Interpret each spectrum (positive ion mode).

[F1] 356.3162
81.0701 <177> C6H9+, 83.0858 <238> C6H11+, 93.0698 <62> C7H9+, 95.0856 <419> C7H11+, 97.0652 <61> C6H9O+, 97.1012 <223> C7H13+, 107.0856 <79> C8H11+, 109.1013 <470> C8H13+, 111.0805 <102> C7H11O+, 111.1169 <160> C8H15+, 119.0856 <90> C9H11+, 121.1012 <112> C9H13+, 127.1118 <628> C8H15O+, 129.1276 <71> C8H17O+, 133.1014 <105> C10H13+, 135.1172 <106> C10H15+, 147.1167 <66> C11H15+, 151.1483 <86> C11H19+, 175.1483 <603> C13H19+, 177.1640 <257> C13H21+, 193.1591 <332> C13H21O+, 195.1745 <215> C13H23O+, 211.1697 <168> C13H23O2+, 212.2012 <999> C13H26NO+, 228.1962 <745> C13H26NO2+, 229.1794 <80> C13H25O3+, 284.2598 <72> C17H34NO2+ loss of C4H8O, 339.2899 <87> C21H39O3+ loss of NH3
Which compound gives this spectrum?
Ion formula C21H42NO3+; adduct and structure open. Estimated probability 0.94. Elutes at 660 s.

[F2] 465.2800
81.0312 <8>, 87.0442 <8>, 89.0596 <10>, 102.0552 <10>, 103.0753 <43> C5H11O2+, 107.0855 <8>, 109.1014 <9>, 111.0055 <8>, 115.0754 <12> C6H11O2+, 117.0909 <26> C6H13O2+, 123.0419 <13> C5H8NaO2+, 123.0805 <15> C8H11O+, 139.0745 <9>, 167.1047 <8>, 177.0896 <10>, 195.0996 <11>, 237.1108 <21> C11H18NaO4+, 259.1666 <10>, 303.1927 <61> C17H28NaO3+, 321.1665 <57> C16H26NaO5+, 321.2037 <125> C17H30NaO4+, 339.1805 <8>, 349.9510 <7>, 359.2555 <14> C21H36NaO3+, 361.1950 <8>, 447.2721 <300> C24H40NaO6+ loss of H2O, 447.3387 <12>, 465.2820 <999> C24H42NaO7+ precursor
Identity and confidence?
C24H42NaO7+; most likely C24H42O7 as [M+Na]+. No structure assigned. Estimated probability 0.94. Elutes at 579 s.

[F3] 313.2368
81.0701 <128> C6H9+, 83.0858 <225> C6H11+, 85.0650 <64> C5H9O+, 95.0857 <312> C7H11+, 97.0650 <66> C6H9O+, 97.1013 <85> C7H13+, 107.0857 <160> C8H11+, 109.1014 <999> C8H13+, 111.1170 <109> C8H15+, 115.0755 <133> C6H11O2+, 121.1014 <136> C9H13+, 123.1169 <343> C9H15+, 125.0963 <143> C8H13O+, 127.1119 <117> C8H15O+, 135.1170 <165> C10H15+, 137.1326 <165> C10H17+, 143.0707 <55> C7H11O3+, 143.1069 <199> C8H15O2+, 149.1328 <216> C11H17+, 151.1484 <200> C11H19+, 171.1021 <121> C9H15O3+, 191.1796 <139> C14H23+, 207.2110 <69> C15H27+, 231.2111 <250> C17H27+ loss of CH6O4, 249.2218 <89> C17H29O+ loss of CH2O2 + H2O, 267.2323 <68> C17H31O2+ loss of CH2O2, 277.2160 <47> C18H29O2+ loss of 2 H2O, 295.2267 <123> C18H31O3+ loss of H2O
Identity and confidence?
Ion formula C18H33O4+; adduct and structure open. Estimated probability 1.00. Elutes at 580 s.

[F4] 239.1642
81.0702 <214> C6H9+, 93.0699 <236> C7H9+, 95.0858 <332> C7H11+, 99.0440 <218> C5H7O2+, 105.0338 <174>, 105.0700 <201> C8H9+, 107.0855 <397> C8H11+, 109.0649 <206> C7H9O+, 109.1014 <999> C8H13+, 119.0857 <347> C9H11+, 121.1011 <268> C9H13+, 123.0808 <269> C8H11O+, 123.1170 <208> C9H15+, 133.1011 <273> C10H13+, 135.1169 <488> C10H15+, 137.0599 <239> C8H9O2+, 137.0963 <762> C9H13O+, 147.1170 <150> C11H15+ loss of C3H8O3, 149.1327 <227> C11H17+ loss of C3H6O3, 161.1326 <223> C12H17+ loss of C2H6O3, 163.1118 <154> C11H15O+ loss of C3H8O2, 165.0915 <198> C10H13O2+ loss of C4H10O, 175.1482 <463> C13H19+ loss of CH2O2 + H2O, 183.0807 <211>, 193.1588 <285> C13H21O+ loss of CH2O2, 198.0012 <146>, 221.1539 <702> C14H21O2+ loss of H2O, 239.1640 <624> C14H23O3+ precursor
Annotation?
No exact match. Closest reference: 5-hydroxyculmorin, CC1(C)C(O)CCC2(C)C3C(O)CC2(C)C(O)C31 ([M+H-H2O]+ 237.1849), shifted by +1.9793 (+O -CH2). Ion formula C14H23O3+. The scaffold is a hypothesis. Elutes at 540 s.

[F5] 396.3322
81.0702 <20>, 83.0858 <41> C6H11+, 85.1014 <181> C6H13+, 89.0598 <999> C4H9O2+, 89.1229 <16>, 95.0857 <27>, 107.0705 <20>, 109.1011 <38>, 123.0804 <42> C8H11O+, 133.0861 <678> C6H13O3+, 137.0967 <21>, 151.0969 <34>, 177.1128 <121> C8H17O4+, 195.1226 <25>, 229.2168 <25>, 239.1491 <554> C10H23O6+, 316.1959 <20>, 336.3863 <18>, 338.2689 <20>, 355.1875 <32>, 360.3239 <25>, 374.2720 <18>, 379.3068 <204> C20H43O6+ loss of NH3, 381.0789 <19>
What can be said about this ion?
C20H46NO6+; most likely C20H42O6 as [M+NH4]+. No structure assigned. Likely class: Organooxygen compounds. Estimated probability 0.95. Elutes at 621 s.
Candidates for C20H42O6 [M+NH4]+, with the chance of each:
2-[2-[2-[2-(2-decoxyethoxy)ethoxy]ethoxy]ethoxy]ethanol, CCCCCCCCCCOCCOCCOCCOCCOCCO (0.52)
CCCCC(C)CCCCOCCOCCOCCOCCOCCO (0.06)
CCCCCCC(C)CCOCCOCCOCCOCCOCCO (0.05)
CC(C)CCCCCCCOCCOCCOCCOCCOCCO (0.04)
CCCCCC(C)CCCOCCOCCOCCOCCOCCO (0.04)
none of these (0.29)

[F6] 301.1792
79.0544 <24> C6H7+, 81.0702 <70> C6H9+, 93.0699 <27> C7H9+, 95.0856 <116> C7H11+, 107.0854 <26> C8H11+, 109.1011 <205> C8H13+, 119.0858 <28> C9H11+, 121.1012 <25> C9H13+, 131.0856 <337> C10H11+, 133.0649 <24> C9H9O+, 133.1010 <39> C10H13+, 143.0856 <83> C11H11+, 145.1014 <30> C11H13+, 147.0806 <63> C10H11O+, 161.0958 <26> C11H13O+, 171.1175 <64> C13H15+, 173.0966 <67> C12H13O+, 181.1021 <26> C14H13+, 213.1279 <25> C15H17O+ loss of C4H8O2, 237.1644 <30> C18H21+ loss of CH2O2 + H2O, 240.2338 <30>, 241.1239 <26>, 243.1373 <68> C16H19O2+ loss of C3H6O, 255.1749 <391> C18H23O+ loss of CH2O2, 269.1533 <29> C18H21O2+ loss of CH4O, 283.1342 <35>, 283.1675 <54>, 301.1792 <999> C19H25O3+ precursor
Which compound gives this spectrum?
C19H25O3+; most likely C19H24O3 as [M+H]+. No structure assigned. Likely class: Prenol lipids. Estimated probability 0.93. Elutes at 575 s.
Candidates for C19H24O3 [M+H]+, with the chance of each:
Angustanoic acid G, CC(=O)c1ccc2c(c1)CCC1C(C)(C(=O)O)CCCC21C (0.49)
none of these (0.51)

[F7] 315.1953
81.0700 <173> C6H9+, 91.0543 <110> C7H7+, 93.0701 <144> C7H9+, 95.0857 <140> C7H11+, 105.0700 <98> C8H9+, 107.0856 <126> C8H11+, 109.0650 <107>, 117.0703 <104> C9H9+, 129.0698 <147> C10H9+, 131.0856 <132> C10H11+, 133.1016 <88> C10H13+, 145.1014 <99> C11H13+, 155.0703 <89>, 157.1016 <90> C12H13+, 159.1169 <115> C12H15+, 169.1016 <91> C13H13+, 171.1167 <250> C13H15+, 181.1018 <91> C14H13+, 183.1171 <100> C14H15+, 185.0966 <92>, 187.1118 <116> C13H15O+, 187.1480 <161>, 195.1171 <125> C15H15+, 209.1329 <80> C16H17+, 251.1797 <257> C19H23+ loss of CH2O2 + H2O, 269.1905 <102> C19H25O+ loss of CH2O2, 297.1849 <356> C20H25O2+ loss of H2O, 315.1943 <999> C20H27O3+ precursor
Identity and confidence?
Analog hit: a known compound | CC1(C(=O)O)CCCC2(C)C1CCC13CC(CCC21)C1(CO)OC31 | [M+H-H2O]+ | delta -2.0157 | -H2. Ion formula C20H27O3+. Treat the relationship as a lead only. Elutes at 634 s.

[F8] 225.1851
81.0701 <609> C6H9+, 93.0700 <349> C7H9+, 95.0857 <749> C7H11+, 107.0857 <464> C8H11+, 109.1013 <596> C8H13+, 113.9639 <450>, 119.0856 <315> C9H11+, 121.1014 <467> C9H13+, 123.0803 <376> C8H11O+, 123.1168 <536> C9H15+, 133.1012 <537>, 137.1324 <290> C10H17+ loss of C4H8O2, 147.1169 <474> C11H15+ loss of C3H10O2, 149.1328 <999> C11H17+ loss of C3H8O2, 151.1122 <389> C10H15O+ loss of C4H10O, 156.9754 <580>, 157.9835 <252>, 159.9694 <239>, 165.1275 <267> C11H17O+ loss of C3H8O, 167.1429 <666> C11H19O+ loss of C3H6O, 178.9568 <351>, 179.1069 <249>, 189.1640 <813> C14H21+ loss of 2 H2O, 192.0778 <320>, 201.9733 <403>, 207.1015 <316>, 207.1750 <435> C14H23O+ loss of H2O, 225.1862 <355> C14H25O2+ precursor
Annotation?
Ion formula C14H25O2+; adduct and structure open. Estimated probability 1.00. Elutes at 604 s.

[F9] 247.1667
81.0701 <16> C6H9+, 95.0855 <14>, 105.0704 <17> C8H9+, 107.0856 <36> C8H11+, 119.0858 <21> C9H11+, 121.1011 <18> C9H13+, 123.0810 <17> C8H11O+, 124.0870 <403>, 131.0857 <21> C10H11+, 145.1013 <41> C11H13+, 159.0807 <13>, 159.1173 <39> C12H15+ loss of C2H9NaO2, 169.1011 <18>, 171.1174 <13>, 173.0969 <22>, 173.1326 <67> C13H17+ loss of CH7NaO2, 183.1168 <18>, 187.1121 <44>, 187.1477 <21> C14H19+ loss of H5NaO2, 189.1287 <16>, 189.1648 <14>, 201.1276 <39>, 201.1648 <36>, 219.1749 <18>, 229.1223 <156>, 229.1589 <38>, 229.1957 <13>, 247.1672 <999> C14H24NaO2+ precursor
What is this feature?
Ion formula C14H24NaO2+; adduct and structure open. This ion alone may not settle the call. Estimated probability 0.97. Elutes at 575 s.

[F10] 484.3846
81.0701 <40>, 85.1014 <163> C6H13+, 89.0598 <999> C4H9O2+, 93.0700 <53> C7H9+, 95.0857 <67> C7H11+, 97.0652 <59> C6H9O+, 109.1016 <42> C8H13+, 111.0807 <37>, 115.0758 <44> C6H11O2+, 121.1011 <53> C9H13+, 123.0804 <173> C8H11O+, 123.1171 <36>, 132.1247 <41>, 133.0859 <588> C6H13O3+, 177.1120 <210> C8H17O4+, 252.1510 <39>, 327.2003 <165> C14H31O8+, 344.9099 <44>, 358.1511 <73>, 467.3582 <152> C24H51O8+ loss of NH3
Best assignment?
C24H54NO8+; most likely C24H50O8 as [M+NH4]+. No structure assigned. Likely class: Organooxygen compounds. Estimated probability 0.97. Elutes at 621 s.
Candidates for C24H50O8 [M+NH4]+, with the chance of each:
CCCCCCCCCCOCCOCCOCCOCCOCCOCCOCCO (0.50)
none of these (0.50)

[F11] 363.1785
81.0701 <18> C6H9+, 91.9304 <12>, 99.0805 <10> C6H11O+, 105.0703 <14> C8H9+, 107.0859 <14> C8H11+, 109.0646 <12> C7H9O+, 109.1017 <11> C8H13+, 111.0808 <17> C7H11O+, 119.0579 <11>, 119.0858 <22> C9H11+, 121.0658 <13> C8H9O+, 121.1020 <17> C9H13+, 123.0806 <26> C8H11O+, 133.1014 <10> C10H13+, 139.1118 <13> C9H15O+, 161.0960 <10> C11H13O+, 203.1066 <13> C13H15O2+, 205.0838 <13> C10H14NaO3+, 209.0790 <61> C9H14NaO4+, 249.1100 <16> C12H18NaO4+, 275.1622 <142> C15H24NaO3+ loss of C3H4O3, 289.1415 <12> C15H22NaO4+ loss of C3H6O2, 303.1570 <16> C16H24NaO4+ loss of C2H4O2, 306.2099 <13>, 317.1739 <21> C17H26NaO4+ loss of CH2O2, 327.1969 <12>, 345.1694 <50>, 363.1782 <999> C18H28NaO6+ precursor
What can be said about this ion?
C18H28NaO6+; most likely C18H28O6 as [M+Na]+. No structure assigned. Estimated probability 0.95. Elutes at 533 s.

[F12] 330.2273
81.0700 <40> C6H9+, 83.0858 <51> C6H11+, 84.0446 <466> C4H6NO+, 85.1013 <31> C6H13+, 95.0856 <138> C7H11+, 97.1014 <21> C7H13+, 102.0551 <327> C4H8NO2+, 107.0854 <25>, 109.1013 <204> C8H13+, 111.1169 <23>, 115.0753 <25>, 123.1169 <70> C9H15+, 130.0500 <999> C5H8NO3+, 135.1172 <25>, 137.1328 <28>, 143.1068 <38>, 148.0606 <972> C5H10NO4+, 149.1325 <26>, 151.1484 <42>, 171.1016 <32>, 183.1746 <51> C12H23O+, 191.1797 <25>, 207.2106 <21>, 231.2111 <52>, 249.2220 <22>, 267.2320 <26>, 295.2265 <47>, 313.2366 <35>
Which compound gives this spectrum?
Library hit: glutamate dodecanoic acid; C17H31NO5; [M+H]+; CCCCCCCCCCCC(=O)NC(CCC(=O)O)C(=O)O. Chain isomers are possible. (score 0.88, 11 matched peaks). Elutes at 579 s.

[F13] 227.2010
79.0545 <89> C6H7+, 81.0702 <281> C6H9+, 83.0858 <323> C6H11+, 85.0650 <183> C5H9O+, 90.9768 <237>, 93.0701 <238> C7H9+, 95.0857 <999> C7H11+, 97.0648 <73> C6H9O+, 97.1014 <130> C7H13+, 99.0806 <127> C6H11O+, 100.1122 <455>, 107.0856 <479> C8H11+, 109.1013 <986> C8H13+, 111.1168 <84> C8H15+, 121.1013 <665> C9H13+, 123.0804 <71> C8H11O+, 123.1169 <489> C9H15+, 125.0961 <97> C8H13O+, 127.1119 <100> C8H15O+, 135.1170 <703>, 139.1119 <82> C9H15O+ loss of C5H12O, 149.1328 <737> C11H17+ loss of C3H10O2, 151.1484 <967> C11H19+ loss of C3H8O2, 153.1277 <162> C10H17O+ loss of C4H10O, 186.1857 <198>, 191.1797 <822> C14H23+ loss of 2 H2O, 209.1653 <112>, 227.2010 <131> C14H27O2+ precursor
Identity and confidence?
C14H27O2+; most likely C14H26O2 as [M+H]+. No structure assigned. Estimated probability 0.93. Elutes at 583 s.

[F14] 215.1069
81.0699 <54> C6H9+, 91.0546 <47> C7H7+, 95.0855 <70> C7H11+, 98.9843 <83>, 109.1015 <83>, 119.0860 <69> C9H11+ loss of C5H4O2, 123.0807 <90> C8H11O+ loss of C6H4O, 127.1115 <281>, 131.0850 <47> C10H11+ loss of C4H4O2, 131.9300 <84>, 131.9746 <60>, 133.1017 <46> C10H13+ loss of C4H2O2, 139.0160 <71>, 143.0855 <55> C11H11+ loss of C3H4O2, 145.1013 <87> C11H13+ loss of C3H2O2, 149.9407 <439>, 150.9414 <310>, 154.0771 <83>, 159.0806 <695> C11H11O+ loss of C3H4O, 159.1167 <564> C12H15+ loss of C2O2, 169.1011 <484> C13H13+ loss of CH2O2, 172.0884 <401> C12H12O+•, 173.0961 <207> C12H13O+ loss of C2H2O, 182.0730 <53>, 187.1118 <955> C13H15O+ loss of CO, 195.2454 <46>, 197.0961 <231> C14H13O+ loss of H2O, 215.1068 <999> C14H15O2+ precursor
Annotation?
Ion formula C14H15O2+; adduct and structure open. Estimated probability 1.00. Elutes at 559 s.

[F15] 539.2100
81.0704 <9>, 89.0598 <38> C4H9O2+, 97.0646 <12>, 101.0597 <11>, 103.0752 <45> C5H11O2+, 110.1261 <7>, 115.0755 <17> C6H11O2+, 117.0909 <12>, 119.0859 <10>, 123.0806 <18> C8H11O+, 133.0859 <9>, 133.1009 <8>, 147.1021 <11>, 165.1006 <10>, 169.0853 <9>, 195.0633 <180> C8H12NaO4+, 281.0995 <380> C12H18NaO6+, 367.1373 <195> C16H24NaO8+, 447.3485 <16>, 453.1729 <119> C20H30NaO10+ loss of C4H6O2, 539.2095 <999> C24H36NaO12+ precursor
Annotation?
Ion formula C24H36NaO12+; adduct and structure open. Estimated probability 1.00. Elutes at 589 s.

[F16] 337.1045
81.0701 <99> C6H9+, 83.0858 <37> C6H11+, 93.0699 <79> C7H9+, 95.0857 <154> C7H11+, 97.0650 <71> C6H9O+, 99.0440 <87> C5H7O2+, 107.0857 <146> C8H11+, 109.1014 <306> C8H13+, 111.0803 <39> C7H11O+, 119.0854 <86> C9H11+, 121.1011 <138> C9H13+, 123.0804 <180> C8H11O+, 123.1169 <94>, 133.1011 <90> C10H13+, 135.1169 <109> C10H15+, 137.0962 <91> C9H13O+, 147.1172 <74> C11H15+, 149.1332 <136>, 151.1120 <36> C10H15O+, 159.1170 <76> C12H15+, 175.1122 <36> C12H15O+, 195.1386 <74>, 257.1514 <34>, 291.2304 <36>, 319.1915 <34>, 319.2265 <93>, 319.2624 <35>, 337.1049 <999> C18H18NaO5+ precursor
What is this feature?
C18H18NaO5+; most likely C18H18O5 as [M+Na]+. No structure assigned. Estimated probability 0.91. Elutes at 597 s.

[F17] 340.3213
81.0701 <805> C6H9+, 83.0857 <965> C6H11+, 93.0699 <147> C7H9+, 95.0856 <599> C7H11+, 97.1013 <999> C7H13+, 107.0855 <118> C8H11+, 109.1013 <356> C8H13+, 111.1168 <715> C8H15+, 119.0857 <99> C9H11+, 121.1011 <144> C9H13+, 123.1171 <333> C9H15+, 125.1326 <137> C9H17+, 133.1011 <317> C10H13+, 135.1176 <125> C10H15+, 141.1272 <314> C9H17O+, 147.1175 <181> C11H15+, 149.1330 <100> C11H17+, 161.1329 <133> C12H17+, 175.1486 <145> C13H19+, 189.1649 <86>, 193.1589 <174>, 262.8152 <111>, 287.2725 <144> C21H35+ loss of 2 H2O + NH3, 291.2622 <102>, 295.2993 <116> C20H39O+ loss of CH3NO, 305.2838 <558> C21H37O+ loss of H2O + NH3, 323.2958 <344> C21H39O2+ loss of NH3, 340.3222 <409> C21H42NO2+ precursor
What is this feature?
Ion formula C21H42NO2+; adduct and structure open. Estimated probability 0.99. Elutes at 660 s.

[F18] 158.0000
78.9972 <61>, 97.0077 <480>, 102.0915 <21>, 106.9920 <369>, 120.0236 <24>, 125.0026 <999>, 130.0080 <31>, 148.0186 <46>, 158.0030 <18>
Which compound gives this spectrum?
Unassigned. Elutes at 572 s.

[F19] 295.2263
81.0701 <53> C6H9+, 83.0857 <74> C6H11+, 93.0701 <41> C7H9+, 95.0856 <114> C7H11+, 107.0855 <152> C8H11+, 109.1013 <420> C8H13+, 113.0597 <52> C6H9O2+, 119.0858 <51> C9H11+, 121.1012 <132> C9H13+, 123.0804 <49> C8H11O+, 123.1168 <89> C9H15+, 125.0964 <36>, 133.1013 <42> C10H13+, 135.1169 <81> C10H15+, 137.0962 <136> C9H13O+, 147.1168 <41> C11H15+, 149.1327 <999> C11H17+, 151.1485 <40>, 161.1325 <46> C12H17+, 167.1432 <37>, 171.1171 <47>, 201.1639 <136> C15H21+ loss of C3H10O3, 219.1747 <85> C15H23O+ loss of C3H8O2, 235.2060 <53> C16H27O+ loss of C2H4O2, 241.1951 <39>, 259.2058 <81> C18H27O+ loss of 2 H2O, 277.2162 <127> C18H29O2+ loss of H2O, 295.2259 <264> C18H31O3+ precursor
What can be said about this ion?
Ion formula C18H31O3+; adduct and structure open. Estimated probability 0.99. Elutes at 607 s.

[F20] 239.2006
81.0701 <604> C6H9+, 83.0856 <79> C6H11+, 85.0649 <128> C5H9O+, 93.0699 <297> C7H9+, 95.0856 <457> C7H11+, 97.0647 <80> C6H9O+, 105.0699 <149> C8H9+, 107.0856 <573> C8H11+, 109.0650 <85> C7H9O+, 109.1013 <290> C8H13+, 119.0856 <221> C9H11+, 121.1012 <596> C9H13+, 123.0804 <162> C8H11O+, 123.1169 <143> C9H15+, 125.0962 <368> C8H13O+, 133.1011 <202>, 135.1168 <214> C10H15+, 137.1325 <269> C10H17+, 147.1169 <232>, 161.1327 <263> C12H17+ loss of C3H10O2, 163.1484 <617> C12H19+ loss of C3H8O2, 165.1276 <135> C11H17O+ loss of C4H10O, 175.1487 <78> C13H19+ loss of C2H8O2, 177.1639 <304> C13H21+ loss of C2H6O2, 181.1588 <999> C12H21O+ loss of C3H6O, 203.1797 <350> C15H23+ loss of 2 H2O, 221.1901 <211> C15H25O+ loss of H2O, 239.2002 <83> C15H27O2+ precursor
Best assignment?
Ion formula C15H27O2+; adduct and structure open. Estimated probability 1.00. Elutes at 574 s.

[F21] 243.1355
81.0702 <65> C6H9+, 83.0858 <62> C6H11+, 95.0856 <179> C7H11+, 105.0699 <16>, 107.0858 <75> C8H11+, 109.0651 <22>, 109.1014 <123> C8H13+, 119.0855 <34>, 121.1011 <30>, 123.0441 <19>, 123.0804 <33>, 123.1168 <33>, 133.1013 <35>, 137.1324 <15>, 147.1172 <19>, 148.0193 <15>, 149.1325 <22>, 165.1272 <26>, 165.1640 <28>, 173.0967 <20>, 175.1480 <28>, 197.1319 <30>, 201.1283 <20>, 207.1382 <999> C13H19O2+ loss of CHNa, 215.1433 <21>, 229.1808 <121>, 243.1365 <429> C14H20NaO2+ precursor
Identity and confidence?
Ion formula C14H20NaO2+; adduct and structure open. This ion alone may not settle the call. Estimated probability 0.96. Elutes at 613 s.

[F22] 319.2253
95.0856 <12> C7H11+, 105.0700 <13>, 109.1013 <33> C8H13+, 119.0856 <15> C9H11+, 121.1014 <8> C9H13+, 123.1168 <8> C9H15+, 127.1116 <12>, 133.1011 <10> C10H13+, 135.1169 <8> C10H15+, 145.1013 <13> C11H13+, 147.1170 <148> C11H15+, 149.1326 <9> C11H17+, 159.1173 <10> C12H15+, 161.1325 <14> C12H17+, 171.1168 <13>, 173.1323 <10> C13H17+, 175.1488 <9>, 185.1326 <11> C14H17+, 193.1224 <16> C12H17O2+, 199.1481 <26> C15H19+, 229.1953 <30> C17H25+ loss of C3H6O3, 231.1758 <9>, 231.2110 <44> C17H27+ loss of C3H4O3, 245.2267 <22>, 255.2109 <114> C19H27+ loss of CH2O2 + H2O, 273.2212 <219> C19H29O+ loss of CH2O2, 301.2157 <58> C20H29O2+ loss of H2O, 319.2245 <999> C20H31O3+ precursor
Annotation?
[M+H]+ of C20H30O3. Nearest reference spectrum Steviol, C=C1CC23CCC4C(C)(C(=O)O)CCCC4(C)C2CCC1(O)C3; the fit is partial, so an isomer is as likely. Belongs to Lipids and lipid-like molecules / Prenol lipids. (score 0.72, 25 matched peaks). Elutes at 614 s.

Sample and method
Source: Pseudo-nitzschia multiseries
Instrument: Q-Exactive
Sample metadata: extract: filtered (DOM); material: culture dissolved organic matter
Title: Pseudonitzschia Metabolomes
MassIVE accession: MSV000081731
